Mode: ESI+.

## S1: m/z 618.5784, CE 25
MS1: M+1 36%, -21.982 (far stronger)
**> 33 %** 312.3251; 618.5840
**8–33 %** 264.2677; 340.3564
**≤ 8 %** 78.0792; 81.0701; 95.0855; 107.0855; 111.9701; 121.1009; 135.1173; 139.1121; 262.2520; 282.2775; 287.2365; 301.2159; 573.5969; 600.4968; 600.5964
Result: Composition C38H77NNaO3+; not identified further. Another ion of the same compound would help confirm this. tR 11.5 min.
Peaks:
  m/z 618.5840 C38H77NNaO3+ (precursor)
  m/z 340.3564 C22H46NO+
  m/z 312.3251 C20H42NO+
  m/z 264.2677 C16H35NNa+
  m/z 262.2520 C16H33NNa+

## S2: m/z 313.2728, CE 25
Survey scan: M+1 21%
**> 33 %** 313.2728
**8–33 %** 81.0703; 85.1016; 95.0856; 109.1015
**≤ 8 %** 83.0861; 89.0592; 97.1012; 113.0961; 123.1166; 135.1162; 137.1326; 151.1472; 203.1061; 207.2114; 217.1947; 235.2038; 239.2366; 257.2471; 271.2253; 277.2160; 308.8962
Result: Composition C19H37O3+; not identified further. Possibly formed in the source. tR 11.5 min.
Peaks:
  m/z 313.2728 C19H37O3+ (precursor)
  m/z 257.2471 C16H33O2+ (loss of C3H4O)
  m/z 239.2366 C16H31O+ (loss of C3H6O2)
  m/z 217.1947 C16H25+ (loss of C3H12O3)
  m/z 207.2114 C15H27+ (loss of C4H10O3)
  m/z 137.1326 C10H17+ (loss of C9H20O3)
  m/z 135.1162 C10H15+ (loss of C9H22O3)
  m/z 123.1166 C9H15+ (loss of C10H22O3)
  m/z 113.0961 C7H13O+
  m/z 109.1015 C8H13+
  m/z 97.1012 C7H13+
  m/z 95.0856 C7H11+
  m/z 85.1016 C6H13+
  m/z 83.0861 C6H11+
  m/z 81.0703 C6H9+

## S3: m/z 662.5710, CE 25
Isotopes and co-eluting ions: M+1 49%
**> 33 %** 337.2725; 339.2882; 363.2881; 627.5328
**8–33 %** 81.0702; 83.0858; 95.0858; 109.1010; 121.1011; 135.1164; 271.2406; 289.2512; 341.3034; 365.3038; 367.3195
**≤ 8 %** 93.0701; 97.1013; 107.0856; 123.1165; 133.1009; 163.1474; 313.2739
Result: diacylglycerol; DG 38:4; C41H72O5; [M+NH4]+. tR 11.5 min.
Peaks:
  m/z 627.5328 C41H71O4+ (loss of H2O + NH3)
  m/z 313.2739 C19H37O3+
  m/z 163.1474 C12H19+
  m/z 135.1164 C10H15+
  m/z 133.1009 C10H13+
  m/z 123.1165 C9H15+
  m/z 121.1011 C9H13+
  m/z 109.1010 C8H13+
  m/z 107.0856 C8H11+
  m/z 97.1013 C7H13+
  m/z 95.0858 C7H11+
  m/z 93.0701 C7H9+
  m/z 83.0858 C6H11+
  m/z 81.0702 C6H9+

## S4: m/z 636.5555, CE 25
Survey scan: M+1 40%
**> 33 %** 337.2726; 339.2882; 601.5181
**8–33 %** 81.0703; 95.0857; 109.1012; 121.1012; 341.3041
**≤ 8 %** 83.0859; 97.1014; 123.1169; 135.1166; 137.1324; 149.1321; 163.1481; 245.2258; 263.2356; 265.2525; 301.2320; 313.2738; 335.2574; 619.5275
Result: Head-group and chain ions give diacylglycerol: DG 18:1_18:2, C39H70O5, [M+NH4]+. tR 11.5 min.
Peaks:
  m/z 601.5181 C39H69O4+ (loss of H2O + NH3)
  m/z 341.3041 C21H41O3+
  m/z 335.2574 C21H35O3+
  m/z 313.2738 C19H37O3+
  m/z 265.2525 C18H33O+
  m/z 245.2258 C18H29+
  m/z 135.1166 C10H15+
  m/z 123.1169 C9H15+
  m/z 121.1012 C9H13+
  m/z 109.1012 C8H13+
  m/z 97.1014 C7H13+
  m/z 95.0857 C7H11+
  m/z 83.0859 C6H11+
  m/z 81.0703 C6H9+

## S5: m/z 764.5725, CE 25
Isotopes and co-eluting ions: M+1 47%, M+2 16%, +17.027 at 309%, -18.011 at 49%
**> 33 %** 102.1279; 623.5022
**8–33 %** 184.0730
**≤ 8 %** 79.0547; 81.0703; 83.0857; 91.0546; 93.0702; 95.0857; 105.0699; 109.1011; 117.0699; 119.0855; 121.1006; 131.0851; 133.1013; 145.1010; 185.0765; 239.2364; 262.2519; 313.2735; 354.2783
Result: Unassigned. tR 11.5 min.

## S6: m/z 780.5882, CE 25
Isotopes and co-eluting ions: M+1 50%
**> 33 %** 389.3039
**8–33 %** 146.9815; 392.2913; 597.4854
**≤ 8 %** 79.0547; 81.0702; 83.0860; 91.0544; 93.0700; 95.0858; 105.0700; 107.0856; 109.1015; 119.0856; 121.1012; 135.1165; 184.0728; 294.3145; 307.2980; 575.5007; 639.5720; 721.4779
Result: Composition C45H83NO7P+; not identified further. Class: Glycerophospholipids. tR 11.5 min.
Peaks:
  m/z 597.4854 C32H70O7P+ (loss of C13H13N)
  m/z 392.2913 C20H43NO4P+
  m/z 389.3039 C25H41O3+
  m/z 184.0728 C5H15NO4P+
  m/z 121.1012 C9H13+
  m/z 107.0856 C8H11+
  m/z 95.0858 C7H11+
  m/z 93.0700 C7H9+
  m/z 81.0702 C6H9+

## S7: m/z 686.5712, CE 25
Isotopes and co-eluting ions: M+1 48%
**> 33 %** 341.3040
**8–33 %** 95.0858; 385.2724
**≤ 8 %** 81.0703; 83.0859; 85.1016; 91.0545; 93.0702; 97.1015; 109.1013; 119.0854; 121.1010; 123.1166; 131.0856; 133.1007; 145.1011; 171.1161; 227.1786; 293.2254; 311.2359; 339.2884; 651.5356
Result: Level 3: DG 18:0_22:6 | C43H72O5 | [M+NH4]+. tR 11.5 min.
Peaks:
  m/z 651.5356 C43H71O4+ (loss of H2O + NH3)
  m/z 341.3040 C21H41O3+
  m/z 131.0856 C10H11+
  m/z 109.1013 C8H13+
  m/z 95.0858 C7H11+
  m/z 85.1016 C6H13+
  m/z 81.0703 C6H9+

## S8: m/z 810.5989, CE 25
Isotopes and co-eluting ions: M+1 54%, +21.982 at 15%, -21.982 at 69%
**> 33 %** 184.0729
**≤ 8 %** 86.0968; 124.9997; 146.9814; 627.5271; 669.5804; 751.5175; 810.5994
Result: [M+H]+ of PC 38:4, C46H84NO8P (rule-based lipid annotation). Only the total of carbons and double bonds is known. tR 11.5 min.
Peaks:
  m/z 810.5994 C46H85NO8P+ (precursor)
  m/z 184.0729 C5H15NO4P+
  m/z 86.0968 C5H12N+

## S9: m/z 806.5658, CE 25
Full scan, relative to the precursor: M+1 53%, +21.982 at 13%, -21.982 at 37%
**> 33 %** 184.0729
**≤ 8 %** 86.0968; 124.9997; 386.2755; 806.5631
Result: [M+H]+ of PC 38:6, C46H80NO8P. tR 11.5 min.
Peaks:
  m/z 806.5631 C46H81NO8P+ (precursor)
  m/z 184.0729 C5H15NO4P+
  m/z 86.0968 C5H12N+

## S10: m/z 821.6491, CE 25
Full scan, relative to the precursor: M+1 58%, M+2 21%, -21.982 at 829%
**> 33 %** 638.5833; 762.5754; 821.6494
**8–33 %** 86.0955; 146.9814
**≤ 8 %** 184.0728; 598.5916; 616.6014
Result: Ion C46H91N2NaO6P+, likely [M+Na]+ of C46H91N2O6P; structure open. Class: Sphingolipids. tR 11.6 min.
Peaks:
  m/z 821.6494 C46H91N2NaO6P+ (precursor)
  m/z 762.5754 C43H82NNaO6P+ (loss of C3H9N)
  m/z 638.5833 C41H77NNaO2+ (loss of C5H14NO4P)
  m/z 146.9814 C2H5NaO4P+

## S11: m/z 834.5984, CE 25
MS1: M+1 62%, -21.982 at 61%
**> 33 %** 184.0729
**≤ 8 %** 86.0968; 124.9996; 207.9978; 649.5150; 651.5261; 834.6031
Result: Level 3: PC 40:6 | C48H84NO8P | [M+H]+. Sum composition; the individual chains are not resolved. tR 11.6 min.
Peaks:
  m/z 834.6031 C48H85NO8P+ (precursor)
  m/z 184.0729 C5H15NO4P+
  m/z 86.0968 C5H12N+

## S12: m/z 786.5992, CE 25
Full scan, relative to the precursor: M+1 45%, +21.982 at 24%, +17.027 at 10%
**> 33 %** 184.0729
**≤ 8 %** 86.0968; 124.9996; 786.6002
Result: Composition C44H85NO8P+; not identified further. Class: Glycerophospholipids. tR 11.6 min.
Peaks:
  m/z 786.6002 C44H85NO8P+ (precursor)
  m/z 184.0729 C5H15NO4P+

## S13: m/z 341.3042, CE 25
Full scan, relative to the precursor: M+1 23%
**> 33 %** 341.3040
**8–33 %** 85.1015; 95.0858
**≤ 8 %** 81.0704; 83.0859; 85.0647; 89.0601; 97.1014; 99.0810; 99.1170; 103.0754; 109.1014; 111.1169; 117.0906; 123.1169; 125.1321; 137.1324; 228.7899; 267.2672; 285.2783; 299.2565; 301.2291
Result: Composition C21H41O3+; not identified further. Possibly formed in the source. May be an in-source fragment of S7. tR 11.6 min.
Peaks:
  m/z 341.3040 C21H41O3+ (precursor)
  m/z 285.2783 C18H37O2+ (loss of C3H4O)
  m/z 137.1324 C10H17+
  m/z 125.1321 C9H17+
  m/z 123.1169 C9H15+
  m/z 117.0906 C6H13O2+
  m/z 111.1169 C8H15+
  m/z 109.1014 C8H13+
  m/z 103.0754 C5H11O2+
  m/z 99.1170 C7H15+
  m/z 99.0810 C6H11O+
  m/z 97.1014 C7H13+
  m/z 95.0858 C7H11+
  m/z 85.1015 C6H13+
  m/z 85.0647 C5H9O+
  m/z 83.0859 C6H11+
  m/z 81.0704 C6H9+

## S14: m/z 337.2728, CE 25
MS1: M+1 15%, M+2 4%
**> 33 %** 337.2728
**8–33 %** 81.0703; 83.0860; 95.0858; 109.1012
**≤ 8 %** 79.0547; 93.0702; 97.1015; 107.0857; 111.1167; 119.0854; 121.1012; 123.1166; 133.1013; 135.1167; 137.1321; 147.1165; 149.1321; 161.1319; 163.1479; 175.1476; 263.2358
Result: Composition C21H37O3+; not identified further. Possibly formed in the source. tR 11.6 min.
Peaks:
  m/z 337.2728 C21H37O3+ (precursor)
  m/z 175.1476 C13H19+ (loss of C8H18O3)
  m/z 163.1479 C12H19+ (loss of C9H18O3)
  m/z 161.1319 C12H17+ (loss of C9H20O3)
  m/z 149.1321 C11H17+ (loss of C10H20O3)
  m/z 147.1165 C11H15+ (loss of C10H22O3)
  m/z 137.1321 C10H17+
  m/z 135.1167 C10H15+
  m/z 133.1013 C10H13+
  m/z 123.1166 C9H15+
  m/z 121.1012 C9H13+
  m/z 119.0854 C9H11+
  m/z 111.1167 C8H15+
  m/z 109.1012 C8H13+
  m/z 107.0857 C8H11+
  m/z 97.1015 C7H13+
  m/z 95.0858 C7H11+
  m/z 93.0702 C7H9+
  m/z 83.0860 C6H11+
  m/z 81.0703 C6H9+
  m/z 79.0547 C6H7+

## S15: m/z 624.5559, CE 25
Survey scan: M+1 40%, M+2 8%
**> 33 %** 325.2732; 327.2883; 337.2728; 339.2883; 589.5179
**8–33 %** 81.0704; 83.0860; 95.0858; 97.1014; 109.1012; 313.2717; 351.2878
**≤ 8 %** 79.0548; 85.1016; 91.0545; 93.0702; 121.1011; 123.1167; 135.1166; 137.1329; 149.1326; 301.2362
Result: [M+NH4]+ of DG 35:2, C38H70O5 (rule-based lipid annotation). tR 11.6 min.
Peaks:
  m/z 589.5179 C38H69O4+ (loss of H2O + NH3)
  m/z 339.2883 C21H39O3+
  m/z 337.2728 C21H37O3+
  m/z 325.2732 C20H37O3+
  m/z 149.1326 C11H17+
  m/z 137.1329 C10H17+
  m/z 135.1166 C10H15+
  m/z 123.1167 C9H15+
  m/z 121.1011 C9H13+
  m/z 109.1012 C8H13+
  m/z 97.1014 C7H13+
  m/z 95.0858 C7H11+
  m/z 93.0702 C7H9+
  m/z 91.0545 C7H7+
  m/z 85.1016 C6H13+
  m/z 83.0860 C6H11+
  m/z 81.0704 C6H9+
  m/z 79.0548 C6H7+

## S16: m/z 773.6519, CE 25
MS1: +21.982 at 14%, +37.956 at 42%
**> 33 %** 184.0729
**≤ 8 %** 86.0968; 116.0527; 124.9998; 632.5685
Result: sphingomyelin; SM 39:1;O2; C44H89N2O6P; [M+H]+. Sum composition; the individual chains are not resolved. tR 11.6 min.
Peaks:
  m/z 184.0729 C5H15NO4P+
  m/z 86.0968 C5H12N+

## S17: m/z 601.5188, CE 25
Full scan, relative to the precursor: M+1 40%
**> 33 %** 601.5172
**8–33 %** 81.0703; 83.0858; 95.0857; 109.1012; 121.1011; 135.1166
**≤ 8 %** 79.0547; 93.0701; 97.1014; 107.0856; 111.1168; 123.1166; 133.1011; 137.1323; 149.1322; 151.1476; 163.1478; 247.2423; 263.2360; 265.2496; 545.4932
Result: Ion C39H69O4+, likely [M+H-H2O]+ of C39H70O5; structure open. Class: Glycerolipids. tR 11.6 min.
Peaks:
  m/z 601.5172 C39H69O4+ (precursor)
  m/z 545.4932 C36H65O3+ (loss of C3H4O)
  m/z 247.2423 C18H31+
  m/z 163.1478 C12H19+
  m/z 151.1476 C11H19+
  m/z 149.1322 C11H17+
  m/z 137.1323 C10H17+
  m/z 135.1166 C10H15+
  m/z 133.1011 C10H13+
  m/z 123.1166 C9H15+
  m/z 121.1011 C9H13+
  m/z 111.1168 C8H15+
  m/z 109.1012 C8H13+
  m/z 107.0856 C8H11+
  m/z 97.1014 C7H13+
  m/z 95.0857 C7H11+
  m/z 93.0701 C7H9+
  m/z 83.0858 C6H11+
  m/z 81.0703 C6H9+
  m/z 79.0547 C6H7+

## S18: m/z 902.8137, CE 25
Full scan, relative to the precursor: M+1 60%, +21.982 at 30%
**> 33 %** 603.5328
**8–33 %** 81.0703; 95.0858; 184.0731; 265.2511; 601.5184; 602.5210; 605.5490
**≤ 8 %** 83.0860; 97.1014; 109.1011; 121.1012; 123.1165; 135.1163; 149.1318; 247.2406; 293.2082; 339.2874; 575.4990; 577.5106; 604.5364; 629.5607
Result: [M+NH4]+ of TG 54:3, C57H104O6 (rule-based lipid annotation). tR 11.6 min.
Peaks:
  m/z 605.5490 C39H73O4+
  m/z 603.5328 C39H71O4+
  m/z 601.5184 C39H69O4+
  m/z 135.1163 C10H15+
  m/z 121.1012 C9H13+
  m/z 109.1011 C8H13+
  m/z 97.1014 C7H13+
  m/z 95.0858 C7H11+
  m/z 83.0860 C6H11+
  m/z 81.0703 C6H9+

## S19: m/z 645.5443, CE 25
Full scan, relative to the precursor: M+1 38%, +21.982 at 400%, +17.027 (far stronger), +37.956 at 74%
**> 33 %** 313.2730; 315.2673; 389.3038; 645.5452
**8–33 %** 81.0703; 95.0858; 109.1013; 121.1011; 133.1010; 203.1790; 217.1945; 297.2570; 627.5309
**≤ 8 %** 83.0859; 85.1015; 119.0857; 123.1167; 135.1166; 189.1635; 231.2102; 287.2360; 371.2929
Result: Ion C41H73O5+, likely [M+H]+ of C41H72O5; structure open. Class: Glycerolipids. tR 11.6 min.
Peaks:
  m/z 645.5452 C41H73O5+ (precursor)
  m/z 315.2673 C22H35O+
  m/z 313.2730 C19H37O3+
  m/z 297.2570 C22H33+
  m/z 231.2102 C17H27+
  m/z 217.1945 C16H25+
  m/z 203.1790 C15H23+
  m/z 189.1635 C14H21+
  m/z 135.1166 C10H15+
  m/z 133.1010 C10H13+
  m/z 123.1167 C9H15+
  m/z 121.1011 C9H13+
  m/z 119.0857 C9H11+
  m/z 109.1013 C8H13+
  m/z 95.0858 C7H11+
  m/z 85.1015 C6H13+
  m/z 83.0859 C6H11+
  m/z 81.0703 C6H9+

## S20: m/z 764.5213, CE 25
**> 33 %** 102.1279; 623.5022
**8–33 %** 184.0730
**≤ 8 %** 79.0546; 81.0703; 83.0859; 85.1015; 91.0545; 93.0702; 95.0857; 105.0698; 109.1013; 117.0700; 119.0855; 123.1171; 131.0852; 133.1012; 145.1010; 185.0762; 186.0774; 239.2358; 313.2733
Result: Composition C43H75NO8P+; not identified further. Class: Glycerophospholipids. tR 11.6 min.
Peaks:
  m/z 184.0730 C5H15NO4P+
  m/z 102.1279 C6H16N+
  m/z 95.0857 C7H11+

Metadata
Organism: Mus musculus
MS platform: Thermo Q Exactive Plus Orbitrap
This injection: genotype: wild type; treatment: 24 h fasting, no NAC; material: liver; method: positive mode, reversed phase C18; chromatography: Reversed phase; ACQUITY UPLC CSH C18 (100 x 2.1mm,1.7um)
Data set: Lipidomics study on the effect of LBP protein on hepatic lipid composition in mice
